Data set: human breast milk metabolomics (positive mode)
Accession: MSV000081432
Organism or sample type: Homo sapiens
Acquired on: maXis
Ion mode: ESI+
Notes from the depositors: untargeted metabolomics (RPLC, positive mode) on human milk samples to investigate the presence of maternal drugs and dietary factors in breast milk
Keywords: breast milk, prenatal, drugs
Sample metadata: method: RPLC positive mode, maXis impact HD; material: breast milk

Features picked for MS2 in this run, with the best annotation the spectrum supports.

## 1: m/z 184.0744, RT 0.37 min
* (184.0738 m/z, 17.2) [precursor]
* (168.0996 m/z, 18.3)
* (150.1351 m/z, 5.2)
* (138.0542 m/z, 5.5)
* (126.0908 m/z, 22.9)
* (125.9989 m/z, 8.0)
* (124.9997 m/z, 73.0) [C2H6O4P+ (loss of C3H9N)]
* (124.1071 m/z, 7.4)
* (122.0981 m/z, 11.4)
* (119.0473 m/z, 7.4)
* (108.0465 m/z, 6.0)
* (104.1086 m/z, 9.3) [C5H14NO+ (loss of HPO3)]
* (98.9844 m/z, 100.0) [H4O4P+ (loss of C5H11N)]
* (95.0507 m/z, 17.4)
* (93.0572 m/z, 5.4)
* (86.0964 m/z, 10.6) [C5H12N+ (loss of H3PO4)]
* (82.0693 m/z, 7.1)
* (45.9187 m/z, 5.8)
-> Composition C5H15NO4P+; not identified further. Class: Organic phosphoric acids and derivatives. (p = 0.96)

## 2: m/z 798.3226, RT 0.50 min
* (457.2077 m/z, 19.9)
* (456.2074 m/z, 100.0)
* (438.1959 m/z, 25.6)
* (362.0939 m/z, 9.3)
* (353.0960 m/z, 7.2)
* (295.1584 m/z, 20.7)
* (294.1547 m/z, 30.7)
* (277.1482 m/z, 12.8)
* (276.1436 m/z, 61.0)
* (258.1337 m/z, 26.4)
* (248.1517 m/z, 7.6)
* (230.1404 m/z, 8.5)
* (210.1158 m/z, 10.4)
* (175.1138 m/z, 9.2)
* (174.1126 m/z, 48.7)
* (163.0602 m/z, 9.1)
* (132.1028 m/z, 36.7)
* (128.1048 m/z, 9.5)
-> No confident match or formula.

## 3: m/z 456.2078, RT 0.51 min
* (362.0963 m/z, 12.5)
* (294.1582 m/z, 20.5) [C12H24NO7+ (loss of C6H10O5)]
* (279.0407 m/z, 12.8)
* (276.1431 m/z, 75.3) [C12H22NO6+ (loss of C6H12O6)]
* (272.0649 m/z, 20.0)
* (258.1339 m/z, 62.9) [C12H20NO5+ (loss of C6H14O7)]
* (230.1375 m/z, 100.0) [C11H20NO4+]
* (212.1273 m/z, 26.7) [C11H18NO3+]
* (210.1133 m/z, 29.3) [C11H16NO3+]
* (198.1139 m/z, 12.9) [C10H16NO3+]
* (191.0377 m/z, 19.4)
* (183.0534 m/z, 12.6)
* (174.1132 m/z, 94.5) [C8H16NO3+]
* (164.1066 m/z, 11.8) [C10H14NO+]
* (132.1017 m/z, 47.5) [C6H14NO2+]
* (128.1075 m/z, 41.3) [C7H14NO+]
* (86.0975 m/z, 20.3) [C5H12N+]
* (85.0298 m/z, 13.6) [C4H5O2+]
-> C18H34NO12+; most likely C18H33NO12 as [M+H]+. No structure assigned. (p = 0.97)

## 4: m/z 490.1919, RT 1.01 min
* (311.1362 m/z, 20.4) [C12H23O9+ (loss of C9H9NO3)]
* (310.1277 m/z, 77.8) [C15H20NO6+ (loss of C6H12O6)]
* (293.1204 m/z, 16.3)
* (292.1183 m/z, 62.9) [C15H18NO5+ (loss of C6H14O7)]
* (277.0088 m/z, 14.3)
* (264.1239 m/z, 62.5) [C14H18NO4+]
* (246.1128 m/z, 18.9) [C14H16NO3+]
* (244.0971 m/z, 29.3) [C14H14NO3+]
* (209.0991 m/z, 19.8)
* (208.0965 m/z, 68.5) [C11H14NO3+]
* (166.0872 m/z, 60.9) [C9H12NO2+]
* (163.0938 m/z, 19.2)
* (162.0909 m/z, 73.5) [C10H12NO+]
* (144.0815 m/z, 15.6) [C10H10N+]
* (134.0984 m/z, 16.3)
* (132.0796 m/z, 25.9) [C9H10N+]
* (120.0810 m/z, 100.0) [C8H10N+]
* (85.0279 m/z, 22.2) [C4H5O2+]
-> C21H32NO12+; most likely C21H31NO12 as [M+H]+. No structure assigned. (p = 0.95).
Ranked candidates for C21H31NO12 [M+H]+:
O=C(O)C(Cc1ccccc1)NCC1(O)OCC(O)C(OC2OC(CO)C(O)C(O)C2O)C1O: 0.09
O=C(O)C(Cc1ccccc1)NC1OC(CO)C(OC2OC(CO)C(O)C(O)C2O)C(O)C1O: 0.03
something else: 0.88

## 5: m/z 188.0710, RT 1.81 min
* (163.0537 m/z, 8.2)
* (162.0558 m/z, 100.0) [C9H8NO2+ (loss of C2H2)]
* (161.8894 m/z, 4.3)
* (146.0654 m/z, 11.9)
* (145.0517 m/z, 3.3)
* (144.0443 m/z, 36.2) [C9H6NO+ (loss of C2H4O)]
* (143.0728 m/z, 8.4)
* (142.0650 m/z, 5.2) [C10H8N+ (loss of CH2O2)]
* (140.9616 m/z, 3.4)
* (119.0647 m/z, 3.4)
* (118.0649 m/z, 14.7) [C8H8N+ (loss of C3H2O2)]
* (117.0581 m/z, 5.2)
* (116.0492 m/z, 42.0) [C8H6N+ (loss of C3H4O2)]
* (115.0575 m/z, 7.4)
* (98.0191 m/z, 3.8)
* (91.0543 m/z, 3.5)
* (89.0391 m/z, 15.8) [C7H5+ (loss of C4H5NO2)]
* (86.9312 m/z, 3.7)
-> Composition C11H10NO2+; not identified further. (p = 1.00)

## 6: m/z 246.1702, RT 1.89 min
* (246.1695 m/z, 16.8) [precursor]
* (228.0494 m/z, 11.9)
* (210.0509 m/z, 10.8)
* (188.0958 m/z, 8.2)
* (188.0707 m/z, 14.7)
* (187.0944 m/z, 11.1)
* (146.0623 m/z, 12.4)
* (144.8961 m/z, 8.3)
* (144.1012 m/z, 30.2) [C7H14NO2+ (loss of C5H10O2)]
* (144.0836 m/z, 12.4)
* (129.0763 m/z, 12.8)
* (118.0649 m/z, 13.8) [C8H8N+ (loss of C4H16O4)]
* (105.0345 m/z, 15.4) [C7H5O+ (loss of C5H19NO3)]
* (104.0771 m/z, 7.5)
* (86.0331 m/z, 8.4)
* (85.0638 m/z, 7.8) [C5H9O+ (loss of C7H15NO3)]
* (85.0296 m/z, 100.0) [C4H5O2+ (loss of C8H19NO2)]
* (84.0799 m/z, 7.6) [C5H10N+ (loss of C7H14O4)]
-> Composition C12H24NO4+; not identified further. (p = 0.95)

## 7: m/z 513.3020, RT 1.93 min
* (513.3050 m/z, 27.1) [precursor]
* (424.2554 m/z, 13.5) [C20H34N5O5+ (loss of C3H7NO2)]
* (415.2343 m/z, 21.0)
* (414.2361 m/z, 26.9) [C18H32N5O6+ (loss of C5H9NO)]
* (325.1896 m/z, 23.2)
* (317.1812 m/z, 13.2)
* (313.2235 m/z, 11.9) [C15H29N4O3+]
* (296.1981 m/z, 16.2) [C15H26N3O3+]
* (282.1507 m/z, 10.9) [C18H20NO2+]
* (228.1346 m/z, 16.6) [C10H18N3O3+]
* (219.1166 m/z, 17.7)
* (218.1134 m/z, 63.3) [C8H16N3O4+]
* (211.1084 m/z, 12.6) [C10H15N2O3+]
* (201.0875 m/z, 62.0)
* (200.1032 m/z, 45.4) [C8H14N3O3+]
* (198.1333 m/z, 19.4)
* (197.1286 m/z, 88.2) [C10H17N2O2+]
* (169.1341 m/z, 100.0) [C9H17N2O+]
-> C23H41N6O7+; most likely C23H40N6O7 as [M+H]+. No structure assigned. Class: Polypeptides. (p = 0.96).
Ranked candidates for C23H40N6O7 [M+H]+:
CC(NC(=O)C(CCC(N)=O)NC(=O)C(NC(=O)C1CCCN1C(=O)C(N)C(C)C)C(C)C)C(=O)O (in silico): 0.21
something else: 0.79

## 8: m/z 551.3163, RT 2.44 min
* (551.3198 m/z, 24.3) [precursor]
* (439.2347 m/z, 16.9)
* (438.2354 m/z, 100.0)
* (436.2558 m/z, 19.6) [C21H34N5O5+ (loss of C5H9NO2)]
* (408.2611 m/z, 14.7) [C20H34N5O4+ (loss of C6H9NO3)]
* (365.1072 m/z, 10.6) [C15H17N4O7+ (loss of C11H26N2)]
* (341.1825 m/z, 43.5) [C15H25N4O5+]
* (325.2202 m/z, 9.3)
* (323.1686 m/z, 24.1) [C10H23N6O6+]
* (307.1694 m/z, 15.2)
* (227.1089 m/z, 19.4)
* (226.1193 m/z, 68.3) [C10H16N3O3+]
* (212.1455 m/z, 19.4) [C15H18N+]
* (211.1435 m/z, 34.1) [C11H19N2O2+]
* (183.1508 m/z, 44.7) [C10H19N2O+]
* (128.1075 m/z, 16.1) [C7H14NO+]
* (115.0871 m/z, 12.5) [C5H11N2O+]
* (101.0706 m/z, 13.1) [C4H9N2O+]
-> C26H43N6O7+; most likely C26H42N6O7 as [M+H]+. No structure assigned. (p = 0.96).
Ranked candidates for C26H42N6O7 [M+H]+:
CCC(C)C(N)C(=O)N1CCCC1C(=O)N1CCCC1C(=O)NC(CCC(N)=O)C(=O)N1CCCC1C(=O)O (in silico): 0.08
CC(C)CC(N)C(=O)N1CCCC1C(=O)N1CCCC1C(=O)NC(CCC(N)=O)C(=O)N1CCCC1C(=O)O (in silico): 0.04
something else: 0.88

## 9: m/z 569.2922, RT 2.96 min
* (454.2283 m/z, 63.3) [C20H32N5O7+ (loss of C5H9NO2)]
* (426.2349 m/z, 23.7) [C19H32N5O6+ (loss of C6H9NO3)]
* (342.1481 m/z, 57.5)
* (341.1459 m/z, 100.0) [C14H21N4O6+]
* (339.1909 m/z, 17.2)
* (324.1409 m/z, 24.0) [C11H22N3O8+]
* (323.1362 m/z, 29.0)
* (226.1190 m/z, 47.1) [C10H16N3O3+]
* (214.1566 m/z, 28.5) [C10H20N3O2+]
* (213.0868 m/z, 55.1)
* (202.1104 m/z, 19.9)
* (198.1249 m/z, 16.9) [C9H16N3O2+]
* (197.1284 m/z, 40.7) [C10H17N2O2+]
* (196.0618 m/z, 24.4)
* (185.0922 m/z, 49.4) [C8H13N2O3+]
* (129.1017 m/z, 23.0) [C6H13N2O+]
* (101.0698 m/z, 59.5)
* (84.0452 m/z, 20.7) [C4H6NO+]
-> C25H41N6O9+; most likely C25H40N6O9 as [M+H]+. No structure assigned. (p = 0.94).
Ranked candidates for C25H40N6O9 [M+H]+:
CCC(C)C(NC(=O)C(CCC(N)=O)NC(=O)C1CCCN1C(=O)C(N)CC(=O)O)C(=O)N1CCCC1C(=O)O (in silico): 0.11
CC(C)CC(NC(=O)C(CCC(N)=O)NC(=O)C1CCCN1C(=O)C(N)CC(=O)O)C(=O)N1CCCC1C(=O)O (in silico): 0.07
something else: 0.82

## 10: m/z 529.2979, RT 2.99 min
* (326.1895 m/z, 41.0)
* (325.1876 m/z, 71.9)
* (318.1459 m/z, 33.2)
* (308.1599 m/z, 100.0)
* (307.1766 m/z, 34.4)
* (296.1270 m/z, 26.4) [C13H18N3O5+]
* (291.1357 m/z, 25.5)
* (280.1685 m/z, 44.7)
* (266.1494 m/z, 96.9) [C13H20N3O3+]
* (231.1288 m/z, 21.1)
* (220.1458 m/z, 63.8) [C12H18N3O+]
* (212.1032 m/z, 69.0) [C9H14N3O3+]
* (211.1429 m/z, 22.4)
* (205.1172 m/z, 26.4)
* (195.0785 m/z, 44.6) [C9H11N2O3+]
* (183.1494 m/z, 67.5) [C10H19N2O+]
* (125.0705 m/z, 34.5) [C6H9N2O+]
* (116.0700 m/z, 33.8) [C5H10NO2+]
-> C23H41N6O8+; most likely C23H40N6O8 as [M+H]+. No structure assigned. Class: Carboxylic acids and derivatives. (p = 0.94)

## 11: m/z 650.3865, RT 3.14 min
* (650.3862 m/z, 84.9) [precursor]
* (536.3258 m/z, 22.4)
* (535.3235 m/z, 39.6)
* (507.3257 m/z, 37.1)
* (436.2553 m/z, 44.5)
* (422.2398 m/z, 48.2)
* (339.2017 m/z, 22.0)
* (326.2055 m/z, 46.2)
* (325.1852 m/z, 57.2)
* (307.1762 m/z, 31.9)
* (226.1194 m/z, 97.1) [C10H16N3O3+]
* (211.1446 m/z, 100.0) [C11H19N2O2+]
* (197.1283 m/z, 49.1) [C10H17N2O2+]
* (183.1503 m/z, 80.4) [C10H19N2O+]
* (169.1340 m/z, 24.5) [C9H17N2O+]
* (116.0717 m/z, 42.5) [C5H10NO2+]
* (115.0857 m/z, 28.6)
* (101.0717 m/z, 35.5) [C4H9N2O+]
-> C31H52N7O8+; most likely C31H51N7O8 as [M+H]+. No structure assigned. (p = 0.98).
Ranked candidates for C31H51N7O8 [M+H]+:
CCC(C)C(NC(=O)C1CCCN1C(=O)C(CCC(N)=O)NC(=O)C1CCCN1C(=O)C(N)C(C)C)C(=O)N1CCCC1C(=O)O (in silico): 0.07
CC(C)CC(NC(=O)C1CCCN1C(=O)C(CCC(N)=O)NC(=O)C1CCCN1C(=O)C(N)C(C)C)C(=O)N1CCCC1C(=O)O (in silico): 0.04
something else: 0.89

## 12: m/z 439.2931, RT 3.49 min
* (439.2878 m/z, 8.5) [precursor]
* (326.2084 m/z, 8.7) [C16H28N3O4+ (loss of C6H11NO)]
* (325.2340 m/z, 4.1)
* (324.2284 m/z, 9.3) [C17H30N3O3+ (loss of C5H9NO2)]
* (229.1571 m/z, 16.1)
* (212.1488 m/z, 3.6)
* (211.1451 m/z, 83.4) [C11H19N2O2+]
* (184.1522 m/z, 20.7)
* (183.1498 m/z, 100.0) [C10H19N2O+]
* (129.1046 m/z, 3.0)
* (126.0532 m/z, 8.6)
* (116.0708 m/z, 19.9) [C5H10NO2+]
* (99.0612 m/z, 3.5)
* (98.0607 m/z, 10.7) [C5H8NO+]
* (86.0983 m/z, 4.7)
-> C22H39N4O5+; most likely C22H38N4O5 as [M+H]+. No structure assigned. (p = 0.95).
Ranked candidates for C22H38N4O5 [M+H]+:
CC(C)CC(N)C(=O)N1CCCC1C(=O)NC(CC(C)C)C(=O)N1CCCC1C(=O)O (in silico): 0.07
CCC(C)C(N)C(=O)N1CCCC1C(=O)NC(CC(C)C)C(=O)N1CCCC1C(=O)O (in silico): 0.04
CCC(C)C(NC(=O)C1CCCN1C(=O)C(N)CC(C)C)C(=O)N1CCCC1C(=O)O (in silico): 0.03
something else: 0.86
